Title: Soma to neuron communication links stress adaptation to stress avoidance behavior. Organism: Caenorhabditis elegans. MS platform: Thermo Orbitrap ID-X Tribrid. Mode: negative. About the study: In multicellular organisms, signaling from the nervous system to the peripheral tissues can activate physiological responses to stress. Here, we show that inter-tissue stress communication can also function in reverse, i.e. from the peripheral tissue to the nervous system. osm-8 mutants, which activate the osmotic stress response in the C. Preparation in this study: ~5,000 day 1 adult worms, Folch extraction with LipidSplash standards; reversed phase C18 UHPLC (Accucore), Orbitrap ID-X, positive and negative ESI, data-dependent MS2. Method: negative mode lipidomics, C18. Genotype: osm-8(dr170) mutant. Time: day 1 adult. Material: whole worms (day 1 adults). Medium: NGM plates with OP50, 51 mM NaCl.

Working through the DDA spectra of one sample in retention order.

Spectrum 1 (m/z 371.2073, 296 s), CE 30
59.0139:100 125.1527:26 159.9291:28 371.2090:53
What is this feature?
Composition C19H31O7-; not identified further.
Annotated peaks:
- 59.0139: C2H3O2-
- 371.2090: C19H31O7- precursor

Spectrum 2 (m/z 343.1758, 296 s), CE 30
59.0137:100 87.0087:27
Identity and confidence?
Composition C17H27O7-; not identified further.
Annotated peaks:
- 59.0137: C2H3O2-
- 87.0087: C3H3O3-

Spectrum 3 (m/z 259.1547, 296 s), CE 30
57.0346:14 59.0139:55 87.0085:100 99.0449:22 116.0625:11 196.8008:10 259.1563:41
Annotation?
Composition C13H23O5-; not identified further.
Annotated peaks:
- 57.0346: C3H5O-
- 59.0139: C2H3O2-
- 87.0085: C3H3O3-
- 99.0449: C5H7O2-
- 116.0625: C9H8-•
- 259.1563: C13H23O5- precursor

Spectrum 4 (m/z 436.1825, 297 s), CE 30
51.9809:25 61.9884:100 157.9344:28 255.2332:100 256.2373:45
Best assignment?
Not annotated.

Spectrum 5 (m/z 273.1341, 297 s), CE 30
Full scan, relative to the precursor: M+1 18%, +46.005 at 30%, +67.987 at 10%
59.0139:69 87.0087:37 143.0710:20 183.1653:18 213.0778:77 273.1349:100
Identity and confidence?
Composition C13H21O6-; not identified further.
Annotated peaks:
- 59.0139: C2H3O2-
- 87.0087: C3H3O3-
- 143.0710: C7H11O3-
- 213.0778: C10H13O5-
- 273.1349: C13H21O6- precursor

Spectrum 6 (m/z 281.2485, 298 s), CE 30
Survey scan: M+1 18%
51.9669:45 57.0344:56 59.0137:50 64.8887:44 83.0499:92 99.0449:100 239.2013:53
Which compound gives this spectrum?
Composition C18H33O2-; not identified further. May be an in-source fragment.
Annotated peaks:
- 57.0344: C3H5O-
- 59.0137: C2H3O2-
- 83.0499: C5H7O-
- 99.0449: C5H7O2-
- 239.2013: C15H27O2-

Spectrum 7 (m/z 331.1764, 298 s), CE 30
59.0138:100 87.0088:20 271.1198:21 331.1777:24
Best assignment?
Composition C16H27O7-; not identified further.
Annotated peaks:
- 59.0138: C2H3O2-
- 87.0088: C3H3O3-
- 331.1777: C16H27O7- precursor

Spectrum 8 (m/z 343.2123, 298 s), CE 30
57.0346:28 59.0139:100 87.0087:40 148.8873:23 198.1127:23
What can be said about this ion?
Composition C18H31O6-; not identified further.
Annotated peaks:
- 57.0346: C3H5O-
- 59.0139: C2H3O2-
- 87.0087: C3H3O3-

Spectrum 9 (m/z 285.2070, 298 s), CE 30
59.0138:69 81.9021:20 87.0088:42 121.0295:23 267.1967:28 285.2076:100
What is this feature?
Composition C16H29O4-; not identified further.
Annotated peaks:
- 59.0138: C2H3O2-
- 87.0088: C3H3O3-
- 121.0295: C7H5O2-
- 267.1967: C16H27O3-
- 285.2076: C16H29O4- precursor

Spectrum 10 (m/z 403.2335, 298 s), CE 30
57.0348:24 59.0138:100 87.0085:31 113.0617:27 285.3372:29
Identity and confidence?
Composition C20H35O8-; not identified further.
Annotated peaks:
- 57.0348: C3H5O-
- 59.0138: C2H3O2-
- 87.0085: C3H3O3-
- 113.0617: C6H9O2-

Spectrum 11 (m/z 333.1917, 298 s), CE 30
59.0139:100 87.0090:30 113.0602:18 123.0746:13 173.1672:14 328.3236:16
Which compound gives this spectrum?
Composition C16H29O7-; not identified further. This ion alone may not settle the call.
Annotated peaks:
- 59.0139: C2H3O2-
- 87.0090: C3H3O3-
- 113.0602: C6H9O2-

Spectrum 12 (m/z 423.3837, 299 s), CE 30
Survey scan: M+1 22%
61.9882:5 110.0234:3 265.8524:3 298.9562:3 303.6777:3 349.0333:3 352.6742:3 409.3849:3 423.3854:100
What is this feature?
Unassigned.

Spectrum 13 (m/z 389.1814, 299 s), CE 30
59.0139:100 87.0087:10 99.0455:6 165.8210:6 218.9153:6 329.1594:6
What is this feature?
Composition C18H29O9-; not identified further.
Annotated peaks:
- 59.0139: C2H3O2-
- 87.0087: C3H3O3-
- 99.0455: C5H7O2-

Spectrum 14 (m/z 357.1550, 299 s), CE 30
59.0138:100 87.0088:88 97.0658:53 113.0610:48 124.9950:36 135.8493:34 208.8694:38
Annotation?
Composition C17H25O8-; not identified further.
Annotated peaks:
- 59.0138: C2H3O2-
- 87.0088: C3H3O3-
- 97.0658: C6H9O-
- 113.0610: C6H9O2-

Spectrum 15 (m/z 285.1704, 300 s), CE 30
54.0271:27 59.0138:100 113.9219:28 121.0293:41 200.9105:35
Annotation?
Composition C15H25O5-; not identified further.
Annotated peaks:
- 59.0138: C2H3O2-
- 121.0293: C7H5O2-

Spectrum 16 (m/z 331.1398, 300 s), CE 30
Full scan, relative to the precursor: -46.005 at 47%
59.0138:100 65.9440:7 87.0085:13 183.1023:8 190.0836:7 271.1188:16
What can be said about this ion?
Composition C15H23O8-; not identified further.
Annotated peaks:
- 59.0138: C2H3O2-
- 87.0085: C3H3O3-
- 183.1023: C10H15O3-
- 271.1188: C13H19O6-

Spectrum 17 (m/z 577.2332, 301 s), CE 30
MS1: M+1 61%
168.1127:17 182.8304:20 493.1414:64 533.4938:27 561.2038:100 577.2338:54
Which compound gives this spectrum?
No annotation.

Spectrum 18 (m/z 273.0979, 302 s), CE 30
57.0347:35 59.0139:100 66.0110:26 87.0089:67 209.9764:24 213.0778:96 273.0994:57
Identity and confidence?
Composition C12H17O7-; not identified further.
Annotated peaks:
- 57.0347: C3H5O-
- 59.0139: C2H3O2-
- 66.0110: C4H2O-•
- 87.0089: C3H3O3-
- 213.0778: C10H13O5-
- 273.0994: C12H17O7- precursor

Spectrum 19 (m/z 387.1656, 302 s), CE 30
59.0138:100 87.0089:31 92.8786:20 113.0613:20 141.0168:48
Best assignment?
Composition C18H27O9-; not identified further.
Annotated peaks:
- 59.0138: C2H3O2-
- 87.0089: C3H3O3-
- 113.0613: C6H9O2-

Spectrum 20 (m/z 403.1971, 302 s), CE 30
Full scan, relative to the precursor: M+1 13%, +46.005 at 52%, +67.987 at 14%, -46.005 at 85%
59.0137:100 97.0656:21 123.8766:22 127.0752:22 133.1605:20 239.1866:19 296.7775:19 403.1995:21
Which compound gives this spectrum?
Composition C19H31O9-; not identified further. This ion alone may not settle the call.
Annotated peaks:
- 59.0137: C2H3O2-
- 97.0656: C6H9O-
- 403.1995: C19H31O9- precursor

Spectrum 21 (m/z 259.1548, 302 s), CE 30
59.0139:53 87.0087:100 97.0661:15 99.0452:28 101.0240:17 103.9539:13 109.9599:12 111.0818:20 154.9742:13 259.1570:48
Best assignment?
Composition C13H23O5-; not identified further.
Annotated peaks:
- 59.0139: C2H3O2-
- 87.0087: C3H3O3-
- 97.0661: C6H9O-
- 99.0452: C5H7O2-
- 101.0240: C4H5O3-
- 111.0818: C7H11O-
- 259.1570: C13H23O5- precursor

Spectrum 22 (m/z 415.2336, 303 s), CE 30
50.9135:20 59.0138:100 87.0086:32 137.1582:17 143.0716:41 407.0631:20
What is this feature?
Composition C21H35O8-; not identified further.
Annotated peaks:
- 59.0138: C2H3O2-
- 87.0086: C3H3O3-
- 143.0716: C7H11O3-
